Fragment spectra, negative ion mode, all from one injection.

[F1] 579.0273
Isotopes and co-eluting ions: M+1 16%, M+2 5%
Intense (over 20%)	78.9591 [O3P-], 158.9255
Moderate (5 to 20%)	402.9964 [C9H13N2O12P2-], 111.0202 [C4H3N2O2-], 96.9699 [H2O4P-], 272.9568, 384.9816, 254.9904, 323.0295
Faint (up to 5%)	305.0185 [C9H10N2O8P-]
Annotation: Neutral formula C15H22N2O18P2 ([M-H]-); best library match Uridine 5'-diphosphoglucuronic acid, SMILES O=C(O)C1OC(OP(=O)(O)OP(=O)(O)OCC2OC(n3ccc(O)nc3=O)C(O)C2O)C(O)C(O)C1O. No standard was run, so an isomer is possible. Class: Pyrimidine nucleotides. Retention time: 892 s. Energy setting: 77.

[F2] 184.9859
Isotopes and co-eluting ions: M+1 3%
Intense (over 20%)	78.9592 [O3P-], 96.9697 [H2O4P- (loss of C3H4O3)]
Moderate (5 to 20%)	150.9501, 96.9770, 55.9691
Annotation: Likely formula C3H7O7P ([M-H]-, ion C3H6O7P-). Retention time: 902 s. Energy setting: 77.
Chance of each structure for C3H7O7P [M-H]-: 3-phosphoglyceric acid, O=C(O)C(O)COP(=O)(O)O (0.16); 2-phosphoglyceric acid, O=C(O)C(CO)OP(=O)(O)O (0.13); none of these (0.71)

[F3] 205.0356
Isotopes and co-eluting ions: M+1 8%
Intense (over 20%)	125.0247 [C6H5O3- (loss of CH4O4)], 101.0249 [C4H5O3-], 87.0088 [C3H3O3-], 99.0453 [C5H7O2-], 100.9671, 82.8763, 175.9286
Annotation: Likely formula C7H10O7 ([M-H]-, ion C7H9O7-). Retention time: 910 s. Energy setting: 77.
Chance of each structure for C7H10O7 [M-H]-: Homocitric acid, O=C(O)CCC(O)(CC(=O)O)C(=O)O (0.16); 2-methylcitrate, CC(C(=O)O)C(O)(CC(=O)O)C(=O)O (0.14); 3-(carboxymethyl)-3-hydroxypentanedioic acid, O=C(O)CC(O)(CC(=O)O)CC(=O)O (0.11); 2-methylisocitrate, CC(O)(C(=O)O)C(CC(=O)O)C(=O)O (0.06); none of these (0.53)

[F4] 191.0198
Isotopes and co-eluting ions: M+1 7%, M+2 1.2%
Intense (over 20%)	111.0090 [C5H3O3- (loss of CH4O4)], 87.0090 [C3H3O3-], 85.0298 [C4H5O2-]
Moderate (5 to 20%)	57.0347 [C3H5O-], 129.0201 [C5H5O4- (loss of CH2O3)], 130.1234
Annotation: [M-H]- of Citric acid (C6H8O7); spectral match. C(C(=O)O)C(O)(CC(=O)O)C(=O)O. Belongs to Carboxylic acids and derivatives. Retention time: 951 s. Energy setting: 77.

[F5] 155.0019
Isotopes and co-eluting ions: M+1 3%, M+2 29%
Intense (over 20%)	76.9704 [CHO2S- (loss of C2H6O3)], 132.0315, 130.8555
Annotation: The ion is C3H7O5S-. Retention time: 1002 s. Energy setting: 77.
Chance of each structure for C3H8O5S [M-H]-: methyl 2,2-dihydroxyethanesulfonate, COS(=O)(=O)CC(O)O (0.14); 2-hydroxypropan-2-yl hydrogen sulfate, CC(C)(O)OS(=O)(=O)O (0.04); none of these (0.82)

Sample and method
Sample origin: Escherichia coli
Mass spectrometer: Thermo Orbitrap Exploris 240
Run details: material: bacterial cell pellet; strain: clinical isolate; treatment: untreated growth control; time: 4 h
Study: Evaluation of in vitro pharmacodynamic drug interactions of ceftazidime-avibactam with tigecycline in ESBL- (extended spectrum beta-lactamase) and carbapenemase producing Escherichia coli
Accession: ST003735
